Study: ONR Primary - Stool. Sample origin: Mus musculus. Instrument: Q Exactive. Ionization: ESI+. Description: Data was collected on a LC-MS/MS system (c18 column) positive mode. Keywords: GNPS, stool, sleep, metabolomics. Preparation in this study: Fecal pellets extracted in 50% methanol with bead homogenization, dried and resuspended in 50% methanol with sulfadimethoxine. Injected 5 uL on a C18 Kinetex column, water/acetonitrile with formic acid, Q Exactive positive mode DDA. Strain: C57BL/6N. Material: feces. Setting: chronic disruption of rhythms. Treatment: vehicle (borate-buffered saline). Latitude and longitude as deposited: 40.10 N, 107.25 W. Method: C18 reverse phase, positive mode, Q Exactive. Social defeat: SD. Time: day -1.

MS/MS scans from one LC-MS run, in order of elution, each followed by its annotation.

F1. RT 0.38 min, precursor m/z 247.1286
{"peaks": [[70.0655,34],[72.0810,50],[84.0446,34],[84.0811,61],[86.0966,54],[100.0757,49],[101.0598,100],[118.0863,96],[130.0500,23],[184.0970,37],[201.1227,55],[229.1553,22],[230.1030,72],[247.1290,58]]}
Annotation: C10H19N2O5+; most likely C10H18N2O5 as [M+H]+. No structure assigned. Likely class: Carboxylic acids and derivatives. (p = 0.96).
Assigned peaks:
70.0655: C4H8N+ loss of C6H11NO5
72.0810: C4H10N+ loss of C6H9NO5
84.0446: C4H6NO+ loss of C6H13NO4
84.0811: C5H10N+ loss of C5H9NO5
86.0966: C5H12N+ loss of C5H7NO5
100.0757: C5H10NO+ loss of C5H9NO4
101.0598: C5H9O2+ loss of C5H10N2O3
118.0863: C5H12NO2+ loss of C5H7NO3
130.0500: C5H8NO3+ loss of C5H11NO2
184.0970: C9H14NO3+ loss of CH5NO2
201.1227: C9H17N2O3+ loss of CH2O2
230.1030: C10H16NO5+ loss of NH3
247.1290: C10H19N2O5+ (precursor)
Chance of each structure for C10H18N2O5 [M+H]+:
0.16 2-(5-aminopentanoylamino)pentanedioic acid, NCCCCC(=O)NC(CCC(=O)O)C(=O)O
0.08 gamma-glutamylvaline, CC(C)C(NC(=O)CCC(N)C(=O)O)C(=O)O
0.76 something else

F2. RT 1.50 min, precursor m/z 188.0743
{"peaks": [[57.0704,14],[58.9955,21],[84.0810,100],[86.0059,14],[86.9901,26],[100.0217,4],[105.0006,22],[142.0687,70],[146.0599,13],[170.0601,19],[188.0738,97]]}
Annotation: C8H14NO2S+; most likely C8H13NO2S as [M+H]+. No structure assigned. Likely class: Carboxylic acids and derivatives. (p = 0.90).
Assigned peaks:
57.0704: C4H9+ loss of C4H5NO2S
58.9955: C2H3S+ loss of C6H11NO2
84.0810: C5H10N+ loss of C3H4O2S
86.0059: C3H4NS+ loss of C5H10O2
86.9901: C3H3OS+ loss of C5H11NO
100.0217: C4H6NS+ loss of C4H8O2
105.0006: C3H5O2S+ loss of C5H9N
142.0687: C7H12NS+ loss of CH2O2
188.0738: C8H14NO2S+ (precursor)
Chance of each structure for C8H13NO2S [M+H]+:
0.34 2-butan-2-yl-4,5-dihydro-1,3-thiazole-4-carboxylic acid, CCC(C)C1=NC(C(=O)O)CS1
0.11 CCCCC1=NC(C(=O)O)CS1 (in silico)
0.55 something else

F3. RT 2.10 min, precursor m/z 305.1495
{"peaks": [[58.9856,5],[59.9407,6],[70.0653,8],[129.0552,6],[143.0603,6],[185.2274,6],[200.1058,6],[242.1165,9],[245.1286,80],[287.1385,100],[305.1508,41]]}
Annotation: C16H21N2O4+; most likely C16H20N2O4 as [M+H]+. No structure assigned. Likely class: Pyrrolines. (p = 0.95).
Assigned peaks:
70.0653: C4H8N+
129.0552: C6H9O3+ loss of C10H12N2O
143.0603: C9H7N2+ loss of C7H14O4
245.1286: C14H17N2O2+ loss of C2H4O2
287.1385: C16H19N2O3+ loss of H2O
305.1508: C16H21N2O4+ (precursor)
Chance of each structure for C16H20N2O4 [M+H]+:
0.14 CCC1=C(C=C2NC(=O)C(CCC(=O)O)=C2C)NC(=O)C1C
0.14 CCC1C(=O)NC(C=C2NC(=O)C(CCC(=O)O)=C2C)=C1C
0.72 something else

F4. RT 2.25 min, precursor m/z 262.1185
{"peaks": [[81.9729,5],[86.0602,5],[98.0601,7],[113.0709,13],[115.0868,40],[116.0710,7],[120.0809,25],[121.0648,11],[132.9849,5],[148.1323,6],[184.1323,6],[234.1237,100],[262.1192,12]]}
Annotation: Best ion formula, uncertain: C13H16N3O3+. (p = 0.66).
Assigned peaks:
86.0602: C4H8NO+ loss of C9H8N2O2
98.0601: C5H8NO+ loss of C8H8N2O2
113.0709: C5H9N2O+ loss of C8H7NO2
115.0868: C5H11N2O+ loss of C8H5NO2
116.0710: C5H10NO2+ loss of C8H6N2O
120.0809: C8H10N+ loss of C5H6N2O3
121.0648: C8H9O+ loss of C5H7N3O2
234.1237: C12H16N3O2+ loss of CO
262.1192: C13H16N3O3+ (precursor)

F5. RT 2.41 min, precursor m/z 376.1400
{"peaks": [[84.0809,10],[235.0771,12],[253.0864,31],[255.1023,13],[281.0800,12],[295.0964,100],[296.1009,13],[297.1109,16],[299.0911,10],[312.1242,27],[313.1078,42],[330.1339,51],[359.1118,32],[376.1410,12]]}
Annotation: The ion is C19H22NO7+. (p = 0.98).
Assigned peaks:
84.0809: C5H10N+
253.0864: C16H13O3+ loss of C3H9NO4
255.1023: C16H15O3+ loss of C3H7NO4
281.0800: C17H13O4+ loss of C2H9NO3
295.0964: C18H15O4+ loss of CH7NO3
299.0911: C17H15O5+ loss of C2H7NO2
312.1242: C18H18NO4+ loss of CH2O2 + H2O
313.1078: C18H17O5+ loss of CH5NO2
330.1339: C18H20NO5+ loss of CH2O2
359.1118: C19H19O7+ loss of NH3
376.1410: C19H22NO7+ (precursor)

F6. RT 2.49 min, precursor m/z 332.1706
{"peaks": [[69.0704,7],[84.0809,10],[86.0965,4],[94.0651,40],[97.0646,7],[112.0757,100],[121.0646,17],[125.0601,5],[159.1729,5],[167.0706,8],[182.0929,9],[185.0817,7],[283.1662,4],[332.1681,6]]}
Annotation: Best ion formula, uncertain: C15H26NO7+. (p = 0.68).
Assigned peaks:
69.0704: C5H9+
84.0809: C5H10N+
86.0965: C5H12N+
94.0651: C6H8N+
97.0646: C6H9O+
112.0757: C6H10NO+
121.0646: C8H9O+
125.0601: C7H9O2+
167.0706: C9H11O3+ loss of C6H15NO4
185.0817: C9H13O4+ loss of C6H13NO3
332.1681: C15H26NO7+ (precursor)

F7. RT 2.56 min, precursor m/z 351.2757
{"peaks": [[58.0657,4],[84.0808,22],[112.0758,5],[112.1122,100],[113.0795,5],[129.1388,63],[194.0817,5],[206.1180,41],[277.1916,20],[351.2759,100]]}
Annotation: C19H35N4O2+; most likely C19H34N4O2 as [M+H]+. No structure assigned. Likely class: Phenols. (p = 0.79).
Assigned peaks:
58.0657: C3H8N+
84.0808: C5H10N+
112.0758: C6H10NO+
112.1122: C7H14N+
129.1388: C7H17N2+
206.1180: C12H16NO2+ loss of C7H19N3
277.1916: C16H25N2O2+ loss of C3H10N2
351.2759: C19H35N4O2+ (precursor)
Chance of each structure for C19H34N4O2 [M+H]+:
0.45 NCCCNCCCCNCCCNC(=O)CCc1ccc(O)cc1
0.06 NCCCNCCCCNCCCNC(=O)CCc1ccccc1O
0.05 NCCCNCCCCNCCCNC(=O)CCc1cccc(O)c1
0.44 something else

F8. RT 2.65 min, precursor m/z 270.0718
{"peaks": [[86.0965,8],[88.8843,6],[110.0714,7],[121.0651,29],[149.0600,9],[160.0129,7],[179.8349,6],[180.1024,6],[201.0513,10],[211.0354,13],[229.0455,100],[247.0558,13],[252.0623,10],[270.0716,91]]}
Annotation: Best formula C10H11N3O6 as [M+H]+; not identified further.
Assigned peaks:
110.0714: C5H8N3+ loss of C5H4O6
121.0651: C8H9O+ loss of C2H3N3O5
149.0600: C9H9O2+ loss of CH3N3O4
201.0513: C7H9N2O5+ loss of C3H3NO
211.0354: C8H7N2O5+ loss of C2H5NO
229.0455: C8H9N2O6+ loss of C2H3N
252.0623: C10H10N3O5+ loss of H2O
270.0716: C10H12N3O6+ (precursor)

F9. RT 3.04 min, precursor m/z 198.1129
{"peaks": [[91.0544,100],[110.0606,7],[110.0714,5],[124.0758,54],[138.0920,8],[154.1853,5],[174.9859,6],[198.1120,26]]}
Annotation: The ion is C10H16NO3+. (p = 1.00).
Assigned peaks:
91.0544: C7H7+ loss of C3H9NO3
110.0606: C6H8NO+ loss of C4H8O2
124.0758: C7H10NO+ loss of C3H6O2
138.0920: C8H12NO+ loss of C2H4O2
198.1120: C10H16NO3+ (precursor)

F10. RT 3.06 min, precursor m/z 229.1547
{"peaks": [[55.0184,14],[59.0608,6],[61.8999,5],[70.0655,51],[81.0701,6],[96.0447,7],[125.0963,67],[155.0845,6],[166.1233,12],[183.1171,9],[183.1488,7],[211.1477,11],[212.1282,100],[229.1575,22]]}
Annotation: C11H21N2O3+; most likely C11H20N2O3 as [M+H]+. No structure assigned. Likely class: Carboxylic acids and derivatives. (p = 0.98).
Assigned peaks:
55.0184: C3H3O+ loss of C8H18N2O2
59.0608: C2H7N2+ loss of C9H14O3
70.0655: C4H8N+ loss of C7H13NO3
81.0701: C6H9+ loss of C5H12N2O3
96.0447: C5H6NO+ loss of C6H15NO2
125.0963: C8H13O+ loss of C3H8N2O2
166.1233: C10H16NO+ loss of CH5NO2
183.1488: C10H19N2O+ loss of CH2O2
212.1282: C11H18NO3+ loss of NH3
229.1575: C11H21N2O3+ (precursor)

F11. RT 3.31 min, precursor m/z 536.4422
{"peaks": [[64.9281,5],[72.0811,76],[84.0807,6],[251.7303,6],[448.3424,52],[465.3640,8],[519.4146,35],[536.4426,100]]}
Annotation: The ion is C31H58N3O4+. Likely class: Steroids and steroid derivatives. (p = 1.00).
Assigned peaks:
72.0811: C4H10N+
84.0807: C5H10N+
448.3424: C27H46NO4+ loss of C4H12N2
519.4146: C31H55N2O4+ loss of NH3
536.4426: C31H58N3O4+ (precursor)

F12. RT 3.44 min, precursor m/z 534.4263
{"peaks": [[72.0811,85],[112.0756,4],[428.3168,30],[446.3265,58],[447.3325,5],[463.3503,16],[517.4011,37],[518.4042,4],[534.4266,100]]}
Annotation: C31H56N3O4+; most likely C31H55N3O4 as [M+H]+. No structure assigned. Likely class: Steroids and steroid derivatives. (p = 0.97).
Assigned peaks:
72.0811: C4H10N+
112.0756: C6H10NO+
446.3265: C27H44NO4+ loss of C4H12N2
517.4011: C31H53N2O4+ loss of NH3
534.4266: C31H56N3O4+ (precursor)
Chance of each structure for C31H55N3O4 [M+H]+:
0.13 CC(CCC(=O)NCCCNCCCCN)C1CCC2C3C(=O)C(O)C4CC(O)CCC4(C)C3CCC12C (in silico)
0.04 CC(CCC(=O)NCCCNCCCCN)C1CCC2C3C(O)CC4CC(O)CCC4(C)C3CC(=O)C12C (in silico)
0.83 something else

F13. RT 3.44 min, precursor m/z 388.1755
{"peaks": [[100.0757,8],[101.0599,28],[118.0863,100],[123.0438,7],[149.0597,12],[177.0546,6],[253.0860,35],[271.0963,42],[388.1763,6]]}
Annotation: Best ion formula, uncertain: C21H26NO6+. (p = 0.67).
Assigned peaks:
100.0757: C5H10NO+
101.0599: C5H9O2+
118.0863: C5H12NO2+
123.0438: C7H7O2+
149.0597: C9H9O2+
177.0546: C10H9O3+
253.0860: C16H13O3+ loss of C5H13NO3
271.0963: C16H15O4+ loss of C5H11NO2
388.1763: C21H26NO6+ (precursor)

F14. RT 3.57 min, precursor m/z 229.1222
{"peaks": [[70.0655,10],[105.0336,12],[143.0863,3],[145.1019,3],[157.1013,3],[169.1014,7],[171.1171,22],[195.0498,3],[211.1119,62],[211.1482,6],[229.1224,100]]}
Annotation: The ion is best explained as C15H17O2+.
Assigned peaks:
105.0336: C7H5O+ loss of C8H12O
143.0863: C11H11+ loss of C4H6O2
145.1019: C11H13+ loss of C4H4O2
157.1013: C12H13+ loss of C3H4O2
169.1014: C13H13+ loss of C2H4O2
171.1171: C13H15+ loss of C2H2O2
211.1119: C15H15O+ loss of H2O
229.1224: C15H17O2+ (precursor)

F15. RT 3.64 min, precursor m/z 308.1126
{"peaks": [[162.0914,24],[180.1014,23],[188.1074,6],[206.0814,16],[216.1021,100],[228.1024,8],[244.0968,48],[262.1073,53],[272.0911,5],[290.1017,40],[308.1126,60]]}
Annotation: C15H18NO6+; most likely C15H17NO6 as [M+H]+. No structure assigned. (p = 0.86).
Assigned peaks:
162.0914: C10H12NO+ loss of C5H6O5
180.1014: C10H14NO2+ loss of C5H4O4
188.1074: C12H14NO+ loss of C3H4O5
206.0814: C11H12NO3+ loss of C4H6O3
216.1021: C13H14NO2+ loss of C2H4O4
228.1024: C14H14NO2+ loss of CH4O4
244.0968: C14H14NO3+ loss of CH2O2 + H2O
262.1073: C14H16NO4+ loss of CH2O2
272.0911: C15H14NO4+ loss of 2 H2O
290.1017: C15H16NO5+ loss of H2O
308.1126: C15H18NO6+ (precursor)

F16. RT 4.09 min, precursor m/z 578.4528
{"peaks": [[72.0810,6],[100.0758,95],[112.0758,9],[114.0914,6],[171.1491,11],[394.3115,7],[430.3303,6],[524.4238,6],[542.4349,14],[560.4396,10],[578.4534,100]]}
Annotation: C33H60N3O5+; most likely C33H59N3O5 as [M+H]+. No structure assigned. Likely class: Steroids and steroid derivatives. (p = 0.97).
Assigned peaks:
72.0810: C4H10N+
100.0758: C5H10NO+
112.0758: C6H10NO+
114.0914: C6H12NO+
171.1491: C9H19N2O+
430.3303: C27H44NO3+ loss of C6H16N2O2
578.4534: C33H60N3O5+ (precursor)
Chance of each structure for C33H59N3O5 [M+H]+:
0.12 CC(=O)NCCCCNCCCNC(=O)CCC(C)C1CCC2C3C(O)C(O)C4CC(O)CCC4(C)C3CCC12C
0.09 N-acetyl-spermidine-CA, CC(=O)NCCCCNCCCNC(=O)CCC(C)C1CCC2C3C(O)CC4CC(O)CCC4(C)C3CC(O)C12C
0.03 CC(=O)NCCCNCCCCNC(=O)CCC(C)C1CCC2C3C(O)CC4CC(O)CCC4(C)C3CC(O)C12C (in silico)
0.76 something else

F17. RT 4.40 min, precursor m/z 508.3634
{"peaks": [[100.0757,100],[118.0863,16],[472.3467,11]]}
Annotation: C29H50NO6+; most likely C29H49NO6 as [M+H]+. No structure assigned. Likely class: Steroids and steroid derivatives. (p = 0.93).
Assigned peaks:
100.0757: C5H10NO+
118.0863: C5H12NO2+

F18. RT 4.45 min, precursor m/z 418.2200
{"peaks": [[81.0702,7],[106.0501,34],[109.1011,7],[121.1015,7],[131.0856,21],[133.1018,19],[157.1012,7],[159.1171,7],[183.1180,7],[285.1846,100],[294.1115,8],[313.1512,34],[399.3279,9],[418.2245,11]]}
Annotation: The ion is C23H32NO6+. Likely class: Prenol lipids. (p = 0.98).
Assigned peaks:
81.0702: C6H9+
106.0501: C3H8NO3+
109.1011: C8H13+
121.1015: C9H13+
131.0856: C10H11+
133.1018: C10H13+
157.1012: C12H13+
159.1171: C12H15+
285.1846: C19H25O2+ loss of C4H7NO4
313.1512: C15H23NO6+•
418.2245: C23H32NO6+ (precursor)

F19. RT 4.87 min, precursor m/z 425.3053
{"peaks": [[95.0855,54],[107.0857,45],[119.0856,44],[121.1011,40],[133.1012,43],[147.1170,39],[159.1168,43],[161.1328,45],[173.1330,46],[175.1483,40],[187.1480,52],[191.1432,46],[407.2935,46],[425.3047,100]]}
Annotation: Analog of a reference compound (COC(=O)C1(C)CCC2(C)CCC3(C)C(=C2C1)CC(=O)C1C2(C)CCC(=O)C(C)(C)C2CCC13C); mass difference -58.0419, -C3H6O. 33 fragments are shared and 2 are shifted. So [M+H]+ of C28H40O3. The scaffold is a hypothesis.
Assigned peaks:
95.0855: C7H11+
107.0857: C8H11+
119.0856: C9H11+
121.1011: C9H13+
133.1012: C10H13+
147.1170: C11H15+
159.1168: C12H15+
161.1328: C12H17+
173.1330: C13H17+
175.1483: C13H19+
187.1480: C14H19+
407.2935: C28H39O2+ loss of H2O
425.3047: C28H41O3+ (precursor)

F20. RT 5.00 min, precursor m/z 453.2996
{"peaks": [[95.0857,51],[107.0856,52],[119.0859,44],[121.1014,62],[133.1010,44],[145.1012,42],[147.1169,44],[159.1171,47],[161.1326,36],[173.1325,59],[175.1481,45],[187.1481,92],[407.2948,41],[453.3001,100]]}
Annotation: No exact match. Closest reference: a known compound, COC(=O)C1(C)CCC2(C)CCC3(C)C(=C2C1)CC(=O)C1C2(C)CCC(=O)C(C)(C)C2CCC13C ([M+H]+ 483.3469), shifted by -30.0470 (-C2H6). (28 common, 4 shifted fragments) Formula C29H40O4, [M+H]+. The link is tentative.
Assigned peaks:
95.0857: C7H11+
107.0856: C8H11+
119.0859: C9H11+
121.1014: C9H13+
133.1010: C10H13+
145.1012: C11H13+
147.1169: C11H15+
159.1171: C12H15+
161.1326: C12H17+
173.1325: C13H17+
175.1481: C13H19+
187.1481: C14H19+
453.3001: C29H41O4+ (precursor)

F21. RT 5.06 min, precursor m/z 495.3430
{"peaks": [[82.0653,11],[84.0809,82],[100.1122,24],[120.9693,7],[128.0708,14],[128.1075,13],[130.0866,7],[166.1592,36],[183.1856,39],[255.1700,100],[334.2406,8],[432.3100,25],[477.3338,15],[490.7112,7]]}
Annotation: The ion is C27H47N2O6+. Likely class: Carboxylic acids and derivatives. (p = 0.93).
Assigned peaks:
82.0653: C5H8N+
84.0809: C5H10N+
100.1122: C6H14N+
128.0708: C6H10NO2+
128.1075: C7H14NO+
130.0866: C6H12NO2+
166.1592: C11H20N+
183.1856: C11H23N2+
255.1700: C13H23N2O3+
432.3100: C26H42NO4+ loss of CH5NO2
477.3338: C27H45N2O5+ loss of H2O

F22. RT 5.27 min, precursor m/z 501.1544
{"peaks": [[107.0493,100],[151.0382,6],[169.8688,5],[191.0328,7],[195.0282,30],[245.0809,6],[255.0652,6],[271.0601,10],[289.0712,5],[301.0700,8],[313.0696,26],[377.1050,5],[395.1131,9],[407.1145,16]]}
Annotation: C29H25O8+; most likely C29H24O8 as [M+H]+. No structure assigned. Likely class: Diarylheptanoids. (p = 0.94).
Assigned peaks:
107.0493: C7H7O+
151.0382: C8H7O3+
195.0282: C9H7O5+
245.0809: C14H13O4+
255.0652: C15H11O4+
271.0601: C15H11O5+
289.0712: C15H13O6+
301.0700: C16H13O6+
395.1131: C22H19O7+ loss of C7H6O
407.1145: C23H19O7+ loss of C6H6O
Chance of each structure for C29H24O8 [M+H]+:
0.13 gericudranin D, O=C1c2c(O)c(Cc3ccc(O)cc3)c(O)c(Cc3ccc(O)cc3)c2OC(c2ccc(O)cc2)C1O
0.87 something else

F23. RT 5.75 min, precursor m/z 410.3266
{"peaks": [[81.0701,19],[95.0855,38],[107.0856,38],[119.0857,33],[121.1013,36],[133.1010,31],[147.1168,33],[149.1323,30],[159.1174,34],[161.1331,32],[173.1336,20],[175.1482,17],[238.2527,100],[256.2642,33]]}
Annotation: The ion is C24H44NO4+. (p = 0.92).
Assigned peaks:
81.0701: C6H9+
95.0855: C7H11+
107.0856: C8H11+
119.0857: C9H11+
121.1013: C9H13+
133.1010: C10H13+
147.1168: C11H15+
149.1323: C11H17+
159.1174: C12H15+
161.1331: C12H17+
173.1336: C13H17+
175.1482: C13H19+
238.2527: C16H32N+ loss of C8H12O4
256.2642: C16H34NO+ loss of C8H10O3

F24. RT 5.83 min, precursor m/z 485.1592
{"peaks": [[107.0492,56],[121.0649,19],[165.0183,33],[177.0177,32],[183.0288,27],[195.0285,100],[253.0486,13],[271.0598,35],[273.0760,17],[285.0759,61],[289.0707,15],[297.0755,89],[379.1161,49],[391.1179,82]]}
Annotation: C29H25O7+; most likely C29H24O7 as [M+H]+. No structure assigned. Likely class: Diarylheptanoids. (p = 1.00).
Assigned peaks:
107.0492: C7H7O+
121.0649: C8H9O+
165.0183: C8H5O4+
177.0177: C9H5O4+
183.0288: C8H7O5+
195.0285: C9H7O5+
271.0598: C15H11O5+
273.0760: C15H13O5+
285.0759: C16H13O5+
289.0707: C15H13O6+ loss of C14H12O
297.0755: C17H13O5+ loss of C12H12O2
391.1179: C23H19O6+ loss of C6H6O

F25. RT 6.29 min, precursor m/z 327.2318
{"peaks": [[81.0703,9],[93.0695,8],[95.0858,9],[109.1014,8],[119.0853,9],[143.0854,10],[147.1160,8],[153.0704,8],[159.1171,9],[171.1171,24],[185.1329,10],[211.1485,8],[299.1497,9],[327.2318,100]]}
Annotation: The ion is C22H31O2+. (p = 0.98).
Assigned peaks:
81.0703: C6H9+
93.0695: C7H9+
95.0858: C7H11+
109.1014: C8H13+
119.0853: C9H11+
143.0854: C11H11+ loss of C11H20O2
147.1160: C11H15+ loss of C11H16O2
153.0704: C12H9+ loss of C10H22O2
159.1171: C12H15+ loss of C10H16O2
171.1171: C13H15+ loss of C9H16O2
185.1329: C14H17+ loss of C8H14O2
211.1485: C16H19+ loss of C6H12O2
327.2318: C22H31O2+ (precursor)
Chance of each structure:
0.13 CC(=O)OC1CCC2(C)C(CCC3C4CC(C=O)=CC4(C)CCC32)C1 as [M+H-H2O]+
0.05 C#CC1(OC(C)=O)CCC2C3CCC4=CCCCC4C3CCC21C as [M+H]+
0.82 something else

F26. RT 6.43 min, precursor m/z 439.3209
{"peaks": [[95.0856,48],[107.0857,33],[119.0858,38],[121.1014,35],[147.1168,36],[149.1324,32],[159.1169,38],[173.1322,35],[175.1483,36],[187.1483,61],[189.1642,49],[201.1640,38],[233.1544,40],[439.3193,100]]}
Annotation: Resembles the [M+H-H2O]+ spectrum of 3-Hydroxy-11-ursen-28,13-olide (CC1CCC23CCC4(C)C5(C)CCC6C(C)(C)C(O)CCC6(C)C5C=CC4(OC2=O)C3C1C, m/z 437.3414); the precursor differs by +O -CH2. 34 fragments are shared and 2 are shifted. Ion formula C29H43O3+. The link is tentative.
Assigned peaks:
95.0856: C7H11+
107.0857: C8H11+
119.0858: C9H11+
121.1014: C9H13+
147.1168: C11H15+
149.1324: C11H17+
159.1169: C12H15+
173.1322: C13H17+
175.1483: C13H19+
187.1483: C14H19+
189.1642: C14H21+
201.1640: C15H21+
439.3193: C29H43O3+ (precursor)

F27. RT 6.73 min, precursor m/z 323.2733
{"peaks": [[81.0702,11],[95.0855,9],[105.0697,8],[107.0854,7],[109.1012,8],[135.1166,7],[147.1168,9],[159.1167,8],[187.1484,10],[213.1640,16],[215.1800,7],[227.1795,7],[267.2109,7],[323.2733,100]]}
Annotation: The ion is C24H35+. (p = 0.94).
Assigned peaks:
81.0702: C6H9+
95.0855: C7H11+
105.0697: C8H9+
107.0854: C8H11+
109.1012: C8H13+
135.1166: C10H15+ loss of C14H20
147.1168: C11H15+ loss of C13H20
159.1167: C12H15+ loss of C12H20
187.1484: C14H19+ loss of C10H16
213.1640: C16H21+ loss of C8H14
215.1800: C16H23+ loss of C8H12
227.1795: C17H23+ loss of C7H12
267.2109: C20H27+ loss of C4H8
323.2733: C24H35+ (precursor)

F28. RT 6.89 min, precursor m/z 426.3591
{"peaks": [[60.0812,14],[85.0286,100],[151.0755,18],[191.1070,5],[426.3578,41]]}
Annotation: CAR 18:1, C25H47NO4, [M+H]+; acylcarnitine by its class-specific fragments. Double-bond position and branching are not determined.
Assigned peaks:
60.0812: C3H10N+
85.0286: C4H5O2+
151.0755: C9H11O2+
191.1070: C12H15O2+
426.3578: C25H48NO4+ (precursor)
